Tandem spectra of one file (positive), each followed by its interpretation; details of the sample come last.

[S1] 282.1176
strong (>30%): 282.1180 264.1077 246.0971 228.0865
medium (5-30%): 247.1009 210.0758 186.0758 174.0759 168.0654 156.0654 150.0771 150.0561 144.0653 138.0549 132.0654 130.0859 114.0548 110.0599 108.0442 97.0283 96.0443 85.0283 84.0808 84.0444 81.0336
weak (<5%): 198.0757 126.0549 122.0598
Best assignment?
Ion C10H20NO8+, likely [M+H]+ of C10H19NO8; structure open. Eluted at 0.3 min.
Fragment ions: 282.1180 precursor; 264.1077 C10H18NO7+ (loss of H2O); 246.0971 C10H16NO6+ (loss of 2 H2O); 228.0865 C10H14NO5+ (loss of 3 H2O); 210.0758 C10H12NO4+ (loss of H8O4); 198.0757 C9H12NO4+ (loss of CH8O4); 186.0758 C8H12NO4+ (loss of C2H8O4); 174.0759 C7H12NO4+ (loss of C3H8O4); 168.0654 C8H10NO3+ (loss of C2H10O5); 156.0654 C7H10NO3+ (loss of C3H10O5); 144.0653 C6H10NO3+ (loss of C4H10O5); 138.0549 C7H8NO2+ (loss of C3H12O6); 132.0654 C5H10NO3+ (loss of C5H10O5); 130.0859 C6H12NO2+ (loss of C4H8O6); 126.0549 C6H8NO2+ (loss of C4H12O6); 122.0598 C7H8NO+ (loss of C3H12O7); 114.0548 C5H8NO2+ (loss of C5H12O6); 110.0599 C6H8NO+ (loss of C4H12O7); 108.0442 C6H6NO+ (loss of C4H14O7); 97.0283 C5H5O2+ (loss of C5H15NO6); 96.0443 C5H6NO+ (loss of C5H14O7); 85.0283 C4H5O2+ (loss of C6H15NO6); 84.0808 C5H10N+ (loss of C5H10O8); 84.0444 C4H6NO+ (loss of C6H14O7); 81.0336 C5H5O+

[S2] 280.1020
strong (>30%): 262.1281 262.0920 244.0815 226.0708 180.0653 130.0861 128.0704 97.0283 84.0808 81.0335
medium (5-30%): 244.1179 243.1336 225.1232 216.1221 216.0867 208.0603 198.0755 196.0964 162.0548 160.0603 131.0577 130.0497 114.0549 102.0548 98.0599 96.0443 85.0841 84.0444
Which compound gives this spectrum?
Ion C10H18NO8+, likely [M+H]+ of C10H17NO8; structure open. Eluted at 0.3 min.
Fragment ions: 262.0920 C10H16NO7+ (loss of H2O); 244.0815 C10H14NO6+ (loss of 2 H2O); 226.0708 C10H12NO5+ (loss of 3 H2O); 216.0867 C9H14NO5+ (loss of CH2O2 + H2O); 208.0603 C10H10NO4+ (loss of H8O4); 198.0755 C9H12NO4+ (loss of CH6O4); 180.0653 C9H10NO3+ (loss of CH8O5); 162.0548 C9H8NO2+ (loss of CH10O6); 160.0603 C6H10NO4+ (loss of C4H8O4); 130.0861 C6H12NO2+ (loss of C4H6O6); 130.0497 C5H8NO3+ (loss of C5H10O5); 128.0704 C6H10NO2+ (loss of C4H8O6); 114.0549 C5H8NO2+ (loss of C5H10O6); 102.0548 C4H8NO2+ (loss of C6H10O6); 98.0599 C5H8NO+ (loss of C5H10O7); 97.0283 C5H5O2+ (loss of C5H13NO6); 96.0443 C5H6NO+ (loss of C5H12O7); 84.0808 C5H10N+ (loss of C5H8O8); 84.0444 C4H6NO+ (loss of C6H12O7); 81.0335 C5H5O+ (loss of C5H13NO7)

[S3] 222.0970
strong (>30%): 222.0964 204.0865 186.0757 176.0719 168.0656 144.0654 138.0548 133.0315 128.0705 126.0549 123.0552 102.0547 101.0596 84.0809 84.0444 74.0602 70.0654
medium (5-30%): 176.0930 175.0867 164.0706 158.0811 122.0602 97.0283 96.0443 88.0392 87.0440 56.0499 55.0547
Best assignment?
Ion C8H16NO6+, likely [M+H]+ of C8H15NO6; structure open. Eluted at 0.3 min.
Fragment ions: 222.0964 precursor; 204.0865 C8H14NO5+ (loss of H2O); 186.0757 C8H12NO4+ (loss of 2 H2O); 168.0656 C8H10NO3+ (loss of 3 H2O); 158.0811 C7H12NO3+ (loss of CH2O2 + H2O); 144.0654 C6H10NO3+ (loss of C2H6O3); 138.0548 C7H8NO2+ (loss of CH8O4); 128.0705 C6H10NO2+ (loss of C2H6O4); 126.0549 C6H8NO2+ (loss of C2H8O4); 122.0602 C7H8NO+ (loss of CH8O5); 102.0547 C4H8NO2+ (loss of C4H8O4); 101.0596 C5H9O2+ (loss of C3H7NO4); 97.0283 C5H5O2+ (loss of C3H11NO4); 96.0443 C5H6NO+ (loss of C3H10O5); 88.0392 C3H6NO2+ (loss of C5H10O4); 87.0440 C4H7O2+ (loss of C4H9NO4); 84.0809 C5H10N+ (loss of C3H6O6); 84.0444 C4H6NO+ (loss of C4H10O5); 74.0602 C3H8NO+ (loss of C5H8O5); 70.0654 C4H8N+ (loss of C4H8O6); 56.0499 C3H6N+ (loss of C5H10O6); 55.0547 C4H7+ (loss of C4H9NO6)
Ranked candidates for C8H15NO6 [M+H]+: N-Acetyl-D-Mannosamine, CC(=O)NC(C=O)C(O)C(O)C(O)CO (0.28); N-acetylglucosamine, CC(=O)NC1C(O)OC(CO)C(O)C1O (0.09); CN(C=O)C1C(O)OC(CO)C(O)C1O (0.07); O=CCNC1C(O)OC(CO)C(O)C1O (0.03); other (0.53)

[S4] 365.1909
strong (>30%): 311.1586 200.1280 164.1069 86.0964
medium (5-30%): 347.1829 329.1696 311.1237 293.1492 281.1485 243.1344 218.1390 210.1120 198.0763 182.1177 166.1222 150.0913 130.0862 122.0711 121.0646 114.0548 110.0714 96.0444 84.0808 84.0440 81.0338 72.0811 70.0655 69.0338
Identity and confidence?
Tentative composition C15H29N2O8+. Eluted at 0.4 min.
Fragment ions: 329.1696 C15H25N2O6+ (loss of 2 H2O); 311.1586 C15H23N2O5+ (loss of 3 H2O); 293.1492 C15H21N2O4+ (loss of H8O4); 281.1485 C14H21N2O4+ (loss of CH8O4); 243.1344 C11H19N2O4+ (loss of C4H10O4); 218.1390 C10H20NO4+ (loss of C5H9NO4); 200.1280 C10H18NO3+ (loss of C5H11NO5); 198.0763 C9H12NO4+ (loss of C6H17NO4); 182.1177 C10H16NO2+ (loss of C5H13NO6); 166.1222 C10H16NO+ (loss of C5H13NO7); 164.1069 C10H14NO+; 150.0913 C9H12NO+; 130.0862 C6H12NO2+; 121.0646 C8H9O+; 114.0548 C5H8NO2+; 96.0444 C5H6NO+; 86.0964 C5H12N+; 84.0808 C5H10N+; 84.0440 C4H6NO+; 81.0338 C5H5O+; 72.0811 C4H10N+; 70.0655 C4H8N+; 69.0338 C4H5O+

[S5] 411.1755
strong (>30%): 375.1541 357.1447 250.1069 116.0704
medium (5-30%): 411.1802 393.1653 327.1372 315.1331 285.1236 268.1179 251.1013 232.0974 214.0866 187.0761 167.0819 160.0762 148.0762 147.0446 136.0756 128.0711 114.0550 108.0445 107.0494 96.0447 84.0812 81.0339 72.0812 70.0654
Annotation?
Tentative composition C19H27N2O8+. Eluted at 0.6 min.
Fragment ions: 411.1802 precursor; 393.1653 C19H25N2O7+ (loss of H2O); 375.1541 C19H23N2O6+ (loss of 2 H2O); 357.1447 C19H21N2O5+ (loss of 3 H2O); 315.1331 C17H19N2O4+ (loss of C2H8O4); 285.1236 C16H17N2O3+ (loss of C3H10O5); 268.1179 C13H18NO5+ (loss of C6H9NO3); 251.1013 C12H15N2O4+ (loss of C7H12O4); 250.1069 C13H16NO4+ (loss of C6H11NO4); 232.0974 C13H14NO3+ (loss of C6H13NO5); 214.0866 C13H12NO2+ (loss of C6H15NO6); 187.0761 C12H11O2+; 167.0819 C8H11N2O2+; 160.0762 C10H10NO+; 148.0762 C9H10NO+; 147.0446 C9H7O2+; 136.0756 C8H10NO+; 128.0711 C6H10NO2+; 116.0704 C5H10NO2+; 114.0550 C5H8NO2+; 108.0445 C6H6NO+; 107.0494 C7H7O+; 96.0447 C5H6NO+; 84.0812 C5H10N+; 81.0339 C5H5O+; 72.0812 C4H10N+; 70.0654 C4H8N+
Ranked candidates for C19H26N2O8 [M+H]+: O=C(O)C1CCCN1C(=O)C(Cc1ccc(O)cc1)NCC1(O)OCC(O)C1O (in silico) (0.15); other (0.85)

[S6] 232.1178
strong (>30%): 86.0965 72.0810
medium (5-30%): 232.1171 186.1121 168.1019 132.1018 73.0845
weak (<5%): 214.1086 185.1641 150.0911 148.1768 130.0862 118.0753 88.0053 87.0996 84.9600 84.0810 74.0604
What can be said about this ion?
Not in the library, but it fragments like a known compound (CCCC(NC(=O)CC)C(=O)O) offset by +58.0055 = +C2H2O2. (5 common, 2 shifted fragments) Likely C10H17NO5, observed as [M+H]+. The scaffold is a hypothesis. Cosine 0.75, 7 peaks. Eluted at 0.9 min.
Fragment ions: 232.1171 precursor; 186.1121 C9H16NO3+ (loss of CH2O2); 132.1018 C6H14NO2+ (loss of C4H4O3); 130.0862 C6H12NO2+ (loss of C4H6O3); 86.0965 C5H12N+ (loss of C5H6O5); 84.0810 C5H10N+ (loss of C5H8O5); 72.0810 C4H10N+ (loss of C6H8O5)

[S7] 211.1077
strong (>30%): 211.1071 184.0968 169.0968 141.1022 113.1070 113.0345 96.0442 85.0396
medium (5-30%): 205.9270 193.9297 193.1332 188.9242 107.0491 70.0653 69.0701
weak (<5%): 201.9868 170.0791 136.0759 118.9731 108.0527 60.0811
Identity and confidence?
Composition C10H15N2O3+; not identified further. Eluted at 1.1 min.
Fragment ions: 211.1071 precursor; 184.0968 C9H14NO3+ (loss of HCN); 169.0968 C8H13N2O2+ (loss of C2H2O); 141.1022 C7H13N2O+ (loss of C3H2O2); 136.0759 C8H10NO+ (loss of C2H5NO2); 113.1070 C6H13N2+ (loss of C4H2O3); 113.0345 C4H5N2O2+ (loss of C6H10O); 107.0491 C7H7O+ (loss of C3H8N2O2); 96.0442 C5H6NO+ (loss of C5H9NO2); 85.0396 C3H5N2O+ (loss of C7H10O2); 70.0653 C4H8N+ (loss of C6H7NO3); 69.0701 C5H9+ (loss of C5H6N2O3); 60.0811 C3H10N+ (loss of C7H5NO3)

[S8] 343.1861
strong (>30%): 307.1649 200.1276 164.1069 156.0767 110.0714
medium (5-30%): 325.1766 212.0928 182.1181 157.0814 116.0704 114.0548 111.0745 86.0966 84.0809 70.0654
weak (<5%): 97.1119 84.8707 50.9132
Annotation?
Ion C16H27N2O6+, likely [M+H]+ of C16H26N2O6; structure open. Class: Carboxylic acids and derivatives. Eluted at 1.2 min.
Fragment ions: 325.1766 C16H25N2O5+ (loss of H2O); 307.1649 C16H23N2O4+ (loss of 2 H2O); 200.1276 C10H18NO3+ (loss of C6H9NO3); 182.1181 C10H16NO2+ (loss of C6H11NO4); 164.1069 C10H14NO+ (loss of C6H13NO5); 116.0704 C5H10NO2+; 114.0548 C5H8NO2+; 86.0966 C5H12N+; 84.0809 C5H10N+; 70.0654 C4H8N+

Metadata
Organism or sample type: Mus musculus
Mass spectrometer: Q Exactive
Study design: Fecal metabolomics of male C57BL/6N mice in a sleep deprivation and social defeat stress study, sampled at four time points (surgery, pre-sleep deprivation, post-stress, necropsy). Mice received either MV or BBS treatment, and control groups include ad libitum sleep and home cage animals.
Strain: C57BL/6N
Time: post stress
Material: stool
Sleep: sleep deprivation
Extract: methanol-water (1:1)
Treatment: BBS (control)
Method: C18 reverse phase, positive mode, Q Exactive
Latitude and longitude as deposited: 42.06 N, 87.67 W
Title: ONR Primary - Stool
